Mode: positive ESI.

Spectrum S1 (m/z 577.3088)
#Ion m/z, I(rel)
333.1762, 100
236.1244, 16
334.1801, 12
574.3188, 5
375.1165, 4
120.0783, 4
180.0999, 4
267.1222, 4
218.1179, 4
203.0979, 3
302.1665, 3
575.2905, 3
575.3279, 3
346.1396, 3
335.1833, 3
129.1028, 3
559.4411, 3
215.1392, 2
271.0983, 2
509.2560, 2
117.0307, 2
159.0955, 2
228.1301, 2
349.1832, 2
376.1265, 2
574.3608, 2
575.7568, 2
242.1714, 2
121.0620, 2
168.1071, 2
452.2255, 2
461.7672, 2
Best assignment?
Unassigned. RT 208 s.

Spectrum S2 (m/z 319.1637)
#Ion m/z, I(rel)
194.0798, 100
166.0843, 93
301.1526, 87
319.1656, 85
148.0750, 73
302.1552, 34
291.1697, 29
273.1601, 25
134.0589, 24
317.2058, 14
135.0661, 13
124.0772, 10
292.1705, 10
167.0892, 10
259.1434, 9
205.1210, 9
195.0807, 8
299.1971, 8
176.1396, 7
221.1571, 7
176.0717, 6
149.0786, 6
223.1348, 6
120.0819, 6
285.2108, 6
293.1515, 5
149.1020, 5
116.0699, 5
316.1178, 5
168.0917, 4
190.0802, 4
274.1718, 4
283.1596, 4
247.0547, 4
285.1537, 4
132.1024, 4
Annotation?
Ion C17H23N2O4+, likely [M+H]+ of C17H22N2O4; structure open. RT 210 s.
Peaks: 319.1656 precursor | 301.1526 C17H21N2O3+ | 291.1697 C16H23N2O3+ | 273.1601 C16H21N2O2+ | 259.1434 C15H19N2O2+ | 205.1210 C13H17O2+ | 194.0798 C10H12NO3+ | 166.0843 C9H12NO2+ | 148.0750 C9H10NO+ | 134.0589 C8H8NO+ | 132.1024 C6H14NO2+ | 116.0699 C5H10NO2+

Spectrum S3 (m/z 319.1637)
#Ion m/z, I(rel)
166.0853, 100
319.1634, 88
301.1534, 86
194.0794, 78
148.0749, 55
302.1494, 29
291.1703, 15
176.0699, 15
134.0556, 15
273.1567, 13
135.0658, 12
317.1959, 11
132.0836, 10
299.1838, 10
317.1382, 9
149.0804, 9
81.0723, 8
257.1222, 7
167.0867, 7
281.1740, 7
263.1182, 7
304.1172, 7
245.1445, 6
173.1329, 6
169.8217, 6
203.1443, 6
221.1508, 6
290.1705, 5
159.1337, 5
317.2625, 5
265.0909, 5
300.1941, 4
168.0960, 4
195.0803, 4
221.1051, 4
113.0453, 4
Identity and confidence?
Ion C17H23N2O4+, likely [M+H]+ of C17H22N2O4; structure open. RT 211 s.
Peaks: 319.1634 precursor | 301.1534 C17H21N2O3+ | 291.1703 C16H23N2O3+ | 273.1567 C16H21N2O2+ | 221.1508 C14H21O2+ | 221.1051 C15H13N2+ | 194.0794 C10H12NO3+ | 176.0699 C10H10NO2+ | 173.1329 C13H17+ | 166.0853 C9H12NO2+ | 148.0749 C9H10NO+ | 135.0658 C5H11O4+

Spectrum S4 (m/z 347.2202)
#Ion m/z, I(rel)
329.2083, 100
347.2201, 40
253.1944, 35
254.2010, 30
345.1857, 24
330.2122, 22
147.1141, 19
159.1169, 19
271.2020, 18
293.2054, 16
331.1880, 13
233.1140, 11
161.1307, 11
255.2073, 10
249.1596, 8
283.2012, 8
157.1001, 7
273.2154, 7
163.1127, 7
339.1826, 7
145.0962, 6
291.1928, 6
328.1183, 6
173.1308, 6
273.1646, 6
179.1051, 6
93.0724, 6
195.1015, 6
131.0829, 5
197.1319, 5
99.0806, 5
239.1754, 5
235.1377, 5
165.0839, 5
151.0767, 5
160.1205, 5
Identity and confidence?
Ion formula C21H31O4+; adduct and structure open. Likely class: Steroids and steroid derivatives. RT 214 s.
Peaks: 347.2201 precursor | 331.1880 C20H27O4+ | 329.2083 C21H29O3+ | 291.1928 C18H27O3+ | 283.2012 C20H27O+ | 271.2020 C19H27O+ | 253.1944 C19H25+ | 233.1140 C14H17O3+ | 197.1319 C15H17+ | 195.1015 C11H15O3+ | 179.1051 C11H15O2+ | 173.1308 C13H17+ | 161.1307 C12H17+ | 159.1169 C12H15+ | 157.1001 C12H13+ | 99.0806 C6H11O+

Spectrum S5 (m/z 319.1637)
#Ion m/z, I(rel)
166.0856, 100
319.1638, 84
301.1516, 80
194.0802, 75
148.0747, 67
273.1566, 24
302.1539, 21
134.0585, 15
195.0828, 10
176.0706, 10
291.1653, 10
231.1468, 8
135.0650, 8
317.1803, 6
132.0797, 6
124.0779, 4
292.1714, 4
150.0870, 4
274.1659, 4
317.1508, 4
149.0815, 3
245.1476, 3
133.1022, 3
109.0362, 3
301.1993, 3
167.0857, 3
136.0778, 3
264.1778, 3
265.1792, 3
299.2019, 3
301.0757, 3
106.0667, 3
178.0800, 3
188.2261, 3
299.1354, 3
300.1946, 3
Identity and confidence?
Ion C17H23N2O4+, likely [M+H]+ of C17H22N2O4; structure open. RT 216 s.
Peaks: 319.1638 precursor | 301.1516 C17H21N2O3+ | 273.1566 C16H21N2O2+ | 231.1468 C14H19N2O+ | 194.0802 C10H12NO3+ | 176.0706 C10H10NO2+ | 166.0856 C9H12NO2+ | 148.0747 C9H10NO+ | 135.0650 C5H11O4+ | 134.0585 C8H8NO+ | 132.0797 C9H10N+

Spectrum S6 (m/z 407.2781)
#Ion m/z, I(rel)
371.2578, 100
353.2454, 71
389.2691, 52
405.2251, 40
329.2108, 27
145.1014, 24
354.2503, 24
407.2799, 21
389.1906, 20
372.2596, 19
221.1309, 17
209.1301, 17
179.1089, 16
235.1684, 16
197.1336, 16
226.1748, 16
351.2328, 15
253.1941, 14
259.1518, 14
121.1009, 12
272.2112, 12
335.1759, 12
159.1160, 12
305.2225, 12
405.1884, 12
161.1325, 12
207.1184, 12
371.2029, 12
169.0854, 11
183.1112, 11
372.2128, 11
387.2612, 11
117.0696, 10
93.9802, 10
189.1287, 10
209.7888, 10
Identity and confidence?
Ion formula C24H39O5+; adduct and structure open. RT 216 s.
Peaks: 407.2799 precursor | 389.2691 C24H37O4+ | 371.2578 C24H35O3+ | 353.2454 C24H33O2+ | 329.2108 C21H29O3+ | 305.2225 C23H29+ | 259.1518 C13H23O5+ | 235.1684 C15H23O2+ | 221.1309 C17H17+ | 209.1301 C16H17+ | 169.0854 C9H13O3+ | 161.1325 C12H17+ | 159.1160 C12H15+ | 145.1014 C11H13+ | 121.1009 C9H13+ | 117.0696 C9H9+

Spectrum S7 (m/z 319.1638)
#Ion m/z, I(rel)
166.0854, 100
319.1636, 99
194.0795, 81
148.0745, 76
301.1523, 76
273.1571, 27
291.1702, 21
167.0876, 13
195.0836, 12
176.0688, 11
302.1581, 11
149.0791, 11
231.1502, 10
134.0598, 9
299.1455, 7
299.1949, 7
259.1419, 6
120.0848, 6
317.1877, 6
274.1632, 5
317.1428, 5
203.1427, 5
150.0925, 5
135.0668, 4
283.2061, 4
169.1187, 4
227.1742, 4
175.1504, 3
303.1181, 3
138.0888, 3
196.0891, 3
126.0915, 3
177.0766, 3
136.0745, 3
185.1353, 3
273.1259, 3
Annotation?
Ion C17H23N2O4+, likely [M+H]+ of C17H22N2O4; structure open. RT 217 s.
Peaks: 319.1636 precursor | 301.1523 C17H21N2O3+ | 291.1702 C16H23N2O3+ | 273.1571 C16H21N2O2+ | 259.1419 C15H19N2O2+ | 203.1427 C14H19O+ | 194.0795 C10H12NO3+ | 176.0688 C10H10NO2+ | 166.0854 C9H12NO2+ | 148.0745 C9H10NO+ | 134.0598 C8H8NO+

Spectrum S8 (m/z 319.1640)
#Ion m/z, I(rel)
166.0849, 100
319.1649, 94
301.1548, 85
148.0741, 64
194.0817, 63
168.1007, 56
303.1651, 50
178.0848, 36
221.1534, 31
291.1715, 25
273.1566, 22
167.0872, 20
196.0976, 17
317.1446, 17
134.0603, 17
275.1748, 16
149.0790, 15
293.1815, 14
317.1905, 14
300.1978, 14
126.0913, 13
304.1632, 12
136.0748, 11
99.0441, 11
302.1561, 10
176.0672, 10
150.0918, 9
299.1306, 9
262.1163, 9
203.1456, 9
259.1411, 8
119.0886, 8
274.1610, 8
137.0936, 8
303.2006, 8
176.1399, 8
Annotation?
Tentative composition C17H23N2O4+. RT 220 s.
Peaks: 319.1649 precursor | 301.1548 C17H21N2O3+ | 275.1748 C16H23N2O2+ | 273.1566 C16H21N2O2+ | 259.1411 C15H19N2O2+ | 221.1534 C14H21O2+ | 194.0817 C10H12NO3+ | 178.0848 C10H12NO2+ | 168.1007 C9H14NO2+ | 166.0849 C9H12NO2+ | 150.0918 C9H12NO+ | 148.0741 C9H10NO+ | 136.0748 C8H10NO+ | 134.0603 C8H8NO+ | 126.0913 C7H12NO+ | 99.0441 C5H7O2+
Possible structures for C17H22N2O4 [M+H]+ (probability): CCc1c(Cc2[nH]c(C(=O)O)c(C)c2CC)[nH]c(C(=O)O)c1C 33% | something else 67%

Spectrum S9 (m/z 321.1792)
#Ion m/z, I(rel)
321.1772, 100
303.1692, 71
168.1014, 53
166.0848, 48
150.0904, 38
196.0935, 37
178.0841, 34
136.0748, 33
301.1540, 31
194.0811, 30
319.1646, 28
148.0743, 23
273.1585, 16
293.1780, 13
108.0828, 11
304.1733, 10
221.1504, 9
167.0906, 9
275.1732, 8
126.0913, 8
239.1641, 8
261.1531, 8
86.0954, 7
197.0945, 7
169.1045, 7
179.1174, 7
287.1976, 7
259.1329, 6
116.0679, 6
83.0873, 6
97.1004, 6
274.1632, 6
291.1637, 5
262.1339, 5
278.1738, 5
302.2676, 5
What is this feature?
Ion C17H25N2O4+, likely [M+H]+ of C17H24N2O4; structure open. RT 221 s.
Peaks: 321.1772 precursor | 303.1692 C17H23N2O3+ | 278.1738 C16H24NO3+ | 275.1732 C16H23N2O2+ | 273.1585 C16H21N2O2+ | 259.1329 C16H19O3+ | 239.1641 C14H23O3+ | 194.0811 C10H12NO3+ | 179.1174 C10H15N2O+ | 178.0841 C10H12NO2+ | 168.1014 C9H14NO2+ | 166.0848 C9H12NO2+ | 150.0904 C9H12NO+ | 148.0743 C9H10NO+ | 136.0748 C8H10NO+ | 126.0913 C7H12NO+ | 97.1004 C7H13+ | 86.0954 C5H12N+

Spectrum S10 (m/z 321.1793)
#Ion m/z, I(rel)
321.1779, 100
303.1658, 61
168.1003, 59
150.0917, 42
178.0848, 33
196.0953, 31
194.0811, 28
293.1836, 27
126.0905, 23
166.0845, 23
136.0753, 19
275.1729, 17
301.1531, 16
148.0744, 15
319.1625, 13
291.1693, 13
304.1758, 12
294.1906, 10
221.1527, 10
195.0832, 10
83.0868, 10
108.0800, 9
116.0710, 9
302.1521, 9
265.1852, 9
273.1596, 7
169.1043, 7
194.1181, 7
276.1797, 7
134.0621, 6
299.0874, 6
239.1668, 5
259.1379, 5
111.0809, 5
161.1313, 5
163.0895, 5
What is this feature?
Ion C17H25N2O4+, likely [M+H]+ of C17H24N2O4; structure open. RT 222 s.
Peaks: 321.1779 precursor | 303.1658 C17H23N2O3+ | 293.1836 C16H25N2O3+ | 291.1693 C16H23N2O3+ | 275.1729 C16H23N2O2+ | 273.1596 C16H21N2O2+ | 221.1527 C14H21O2+ | 196.0953 C10H14NO3+ | 194.1181 C11H16NO2+ | 194.0811 C10H12NO3+ | 178.0848 C10H12NO2+ | 168.1003 C9H14NO2+ | 166.0845 C9H12NO2+ | 161.1313 C12H17+ | 150.0917 C9H12NO+ | 148.0744 C9H10NO+ | 136.0753 C8H10NO+ | 126.0905 C7H12NO+ | 116.0710 C5H10NO2+ | 111.0809 C7H11O+ | 108.0800 C7H10N+

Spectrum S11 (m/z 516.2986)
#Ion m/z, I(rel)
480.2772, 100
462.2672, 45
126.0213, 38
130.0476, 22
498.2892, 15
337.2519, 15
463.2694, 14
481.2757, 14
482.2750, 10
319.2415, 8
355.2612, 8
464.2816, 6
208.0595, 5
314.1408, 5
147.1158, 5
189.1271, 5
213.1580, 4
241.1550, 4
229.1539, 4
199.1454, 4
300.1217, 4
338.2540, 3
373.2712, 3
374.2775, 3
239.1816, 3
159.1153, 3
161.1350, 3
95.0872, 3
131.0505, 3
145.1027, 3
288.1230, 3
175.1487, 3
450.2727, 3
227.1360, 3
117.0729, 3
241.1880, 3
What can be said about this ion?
Level 3: C26H45NO7S | [M+H]+ | taurohyocholic acid or isomer | OC1CCC2(C)C(C1)C(O)C(O)C1C3CCC(C(C)CCC(=O)NCCS(=O)(=O)O)C3(C)CCC12. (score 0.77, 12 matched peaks). RT 226 s.
Peaks: 498.2892 C26H44NO6S+ | 480.2772 C26H42NO5S+ | 462.2672 C26H40NO4S+ | 126.0213 C2H8NO3S+

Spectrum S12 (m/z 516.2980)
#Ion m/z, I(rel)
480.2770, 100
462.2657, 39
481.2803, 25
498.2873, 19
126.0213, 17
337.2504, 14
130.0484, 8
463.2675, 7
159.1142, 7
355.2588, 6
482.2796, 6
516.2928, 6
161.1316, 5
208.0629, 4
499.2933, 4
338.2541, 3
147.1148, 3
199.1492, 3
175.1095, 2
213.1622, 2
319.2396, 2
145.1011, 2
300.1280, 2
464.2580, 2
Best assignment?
C26H45NO7S, [M+H]+: taurohyocholic acid or an isomer (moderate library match). CC(CCC(=O)NCCS(=O)(=O)O)C1CCC2C3C(O)C(O)C4CC(O)CCC4(C)C3CCC12C. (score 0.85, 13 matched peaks). RT 228 s.
Peaks: 516.2928 precursor | 498.2873 C26H44NO6S+ | 480.2770 C26H42NO5S+ | 462.2657 C26H40NO4S+ | 355.2588 C24H35O2+ | 337.2504 C24H33O+ | 319.2396 C24H31+ | 126.0213 C2H8NO3S+

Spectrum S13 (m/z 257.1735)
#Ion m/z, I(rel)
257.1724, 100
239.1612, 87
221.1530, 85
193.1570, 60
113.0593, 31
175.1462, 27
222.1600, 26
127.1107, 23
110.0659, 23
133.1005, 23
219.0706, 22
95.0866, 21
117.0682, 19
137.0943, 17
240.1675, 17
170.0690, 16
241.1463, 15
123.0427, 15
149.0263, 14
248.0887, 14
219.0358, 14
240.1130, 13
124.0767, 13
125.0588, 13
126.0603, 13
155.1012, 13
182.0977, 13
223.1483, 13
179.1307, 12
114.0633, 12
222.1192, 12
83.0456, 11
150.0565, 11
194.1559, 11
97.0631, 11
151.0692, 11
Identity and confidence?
Tentative composition C14H25O4+. RT 228 s.
Peaks: 257.1724 precursor | 239.1612 C14H23O3+ | 221.1530 C14H21O2+ | 193.1570 C13H21O+ | 175.1462 C13H19+ | 137.0943 C9H13O+ | 133.1005 C10H13+ | 127.1107 C8H15O+ | 125.0588 C7H9O2+ | 123.0427 C7H7O2+ | 117.0682 C9H9+ | 113.0593 C6H9O2+ | 97.0631 C6H9O+

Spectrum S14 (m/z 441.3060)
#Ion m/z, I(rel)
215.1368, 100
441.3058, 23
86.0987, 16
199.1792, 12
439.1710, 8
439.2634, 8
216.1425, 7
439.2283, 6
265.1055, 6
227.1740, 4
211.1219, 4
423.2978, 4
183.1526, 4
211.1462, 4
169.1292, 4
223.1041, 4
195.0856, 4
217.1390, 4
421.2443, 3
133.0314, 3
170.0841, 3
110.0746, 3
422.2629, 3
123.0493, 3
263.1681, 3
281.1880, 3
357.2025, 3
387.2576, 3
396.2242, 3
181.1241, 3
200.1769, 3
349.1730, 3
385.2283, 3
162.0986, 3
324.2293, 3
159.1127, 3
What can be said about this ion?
Ion C22H41N4O5+, likely [M+H]+ of C22H40N4O5; structure open. RT 229 s.
Peaks: 441.3058 precursor | 227.1740 C12H23N2O2+ | 215.1368 C10H19N2O3+ | 211.1219 C14H15N2+ | 199.1792 C11H23N2O+
Possible structures for C22H40N4O5 [M+H]+ (probability): CC(C)CC(N)C(=O)NC(CC(C)C)C(=O)N1CCCC1C(=O)NC(C(=O)O)C(C)C (in silico) 5% | CCC(C)C(NC(=O)C(N)CC(C)C)C(=O)N1CCCC1C(=O)NC(C(=O)O)C(C)C (in silico) 3% | CCC(C)C(N)C(=O)NC(CC(C)C)C(=O)N1CCCC1C(=O)NC(C(=O)O)C(C)C (in silico) 3% | something else 89%

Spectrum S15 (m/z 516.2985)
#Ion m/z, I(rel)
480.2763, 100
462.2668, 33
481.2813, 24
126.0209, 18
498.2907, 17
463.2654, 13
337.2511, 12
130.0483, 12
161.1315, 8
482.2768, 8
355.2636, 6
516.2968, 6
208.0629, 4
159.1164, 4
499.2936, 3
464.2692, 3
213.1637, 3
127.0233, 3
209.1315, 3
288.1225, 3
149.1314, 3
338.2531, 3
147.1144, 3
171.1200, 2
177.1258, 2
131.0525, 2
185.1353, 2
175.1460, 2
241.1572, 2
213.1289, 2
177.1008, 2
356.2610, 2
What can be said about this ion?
Level 3: C26H45NO7S | [M+H]+ | taurohyocholic acid or isomer | CC(CCC(=O)NCCS(=O)(=O)O)C1CCC2C3C(O)C(O)C4CC(O)CCC4(C)C3CCC12C. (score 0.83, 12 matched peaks). RT 229 s.
Peaks: 516.2968 precursor | 480.2763 C26H42NO5S+ | 463.2654 C23H43O7S+ | 462.2668 C26H40NO4S+ | 356.2610 C20H38NO2S+ | 126.0209 C2H8NO3S+

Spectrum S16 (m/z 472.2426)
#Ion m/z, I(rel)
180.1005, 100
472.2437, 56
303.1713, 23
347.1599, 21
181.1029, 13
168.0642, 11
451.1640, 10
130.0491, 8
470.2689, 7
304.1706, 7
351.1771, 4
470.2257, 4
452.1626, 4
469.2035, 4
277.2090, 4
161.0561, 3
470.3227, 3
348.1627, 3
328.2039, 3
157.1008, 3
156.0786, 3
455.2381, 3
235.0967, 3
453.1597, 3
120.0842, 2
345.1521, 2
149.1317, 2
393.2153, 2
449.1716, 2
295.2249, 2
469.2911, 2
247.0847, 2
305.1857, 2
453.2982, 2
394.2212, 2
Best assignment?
Not annotated. RT 230 s.

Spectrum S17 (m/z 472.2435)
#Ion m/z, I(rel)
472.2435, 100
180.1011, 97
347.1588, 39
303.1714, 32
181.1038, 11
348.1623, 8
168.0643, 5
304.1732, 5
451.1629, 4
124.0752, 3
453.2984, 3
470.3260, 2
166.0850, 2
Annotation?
Not annotated. RT 234 s.

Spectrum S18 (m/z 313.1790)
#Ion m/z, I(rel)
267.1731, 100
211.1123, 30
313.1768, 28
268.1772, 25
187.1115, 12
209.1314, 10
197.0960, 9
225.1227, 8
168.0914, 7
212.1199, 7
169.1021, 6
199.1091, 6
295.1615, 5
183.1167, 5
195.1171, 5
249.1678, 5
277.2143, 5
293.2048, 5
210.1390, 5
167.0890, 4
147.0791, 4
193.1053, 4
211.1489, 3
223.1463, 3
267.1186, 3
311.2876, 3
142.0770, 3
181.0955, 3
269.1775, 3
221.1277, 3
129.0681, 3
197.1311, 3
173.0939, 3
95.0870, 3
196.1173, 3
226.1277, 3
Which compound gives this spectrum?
Ion formula C20H25O3+; adduct and structure open. RT 234 s.
Peaks: 313.1768 precursor | 267.1731 C19H23O+ | 211.1123 C15H15O+ | 209.1314 C16H17+ | 199.1091 C14H15O+ | 197.0960 C14H13O+ | 195.1171 C15H15+ | 187.1115 C13H15O+ | 183.1167 C14H15+

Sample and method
Organism or sample type: Mus musculus
Mass spectrometer: maXis
Study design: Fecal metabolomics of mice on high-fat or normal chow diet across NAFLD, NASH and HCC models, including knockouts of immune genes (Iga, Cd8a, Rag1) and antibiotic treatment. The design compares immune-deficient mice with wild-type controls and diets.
Extract: ethanol-water (9:1)
Time: 5 months
Antibiotics: none
Treatment: high-fat diet
Strain: FVB
Health: FVB, NASH driven HCC, no IgA
Material: feces
Method: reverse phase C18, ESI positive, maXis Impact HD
Genotype: Iga knockout
Data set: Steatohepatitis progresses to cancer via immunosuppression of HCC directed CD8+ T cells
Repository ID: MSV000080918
